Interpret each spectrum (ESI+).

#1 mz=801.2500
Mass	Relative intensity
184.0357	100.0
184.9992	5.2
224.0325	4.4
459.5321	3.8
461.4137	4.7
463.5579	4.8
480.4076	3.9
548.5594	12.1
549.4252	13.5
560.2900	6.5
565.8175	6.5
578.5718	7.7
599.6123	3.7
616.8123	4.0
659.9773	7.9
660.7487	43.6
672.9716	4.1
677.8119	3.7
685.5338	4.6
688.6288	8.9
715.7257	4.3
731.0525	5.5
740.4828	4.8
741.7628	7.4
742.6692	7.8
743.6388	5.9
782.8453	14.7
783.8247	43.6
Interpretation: Not annotated. Observed at 3844 s.

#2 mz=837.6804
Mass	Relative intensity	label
146.9815	17.0	C2H5NaO4P+
654.6141	100.0
655.6197	15.4
778.6070	37.5	C44H86NNaO6P+ (loss of C3H9N)
779.6119	6.0
Interpretation: Likely formula C47H95N2O6P ([M+Na]+, ion C47H95N2NaO6P+). Class: Sphingolipids. Observed at 3822 s.

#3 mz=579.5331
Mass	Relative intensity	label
95.0854	39.4	C7H11+
97.1010	17.8	C7H13+
109.1009	29.6	C8H13+
111.1166	8.4	C8H15+
123.1165	16.8	C9H15+
125.1322	2.9	C9H17+
137.1321	8.1	C10H17+
151.1477	3.5	C11H19+
165.1633	2.4	C12H21+
221.2258	2.1	C16H29+
239.2363	13.4	C16H31O+
249.2569	2.8	C18H33+
267.2675	8.8	C18H35O+
579.5336	100.0	C37H71O4+ precursor
Interpretation: Composition C37H71O4+; not identified further. Class: Glycerolipids. Observed at 3838 s.

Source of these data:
Source: Homo sapiens
Mass spectrometer: LTQ Orbitrap Velos
Preparation in this study: MPLEx chloroform/methanol extraction; lipid (organic) phase analysed by LC-MS/MS on LTQ Orbitrap Velos, positive mode, HSS T3 column.
Time: 36 h
Treatment: mock infection
Extract: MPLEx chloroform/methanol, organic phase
Material: primary human airway epithelial cells
Method: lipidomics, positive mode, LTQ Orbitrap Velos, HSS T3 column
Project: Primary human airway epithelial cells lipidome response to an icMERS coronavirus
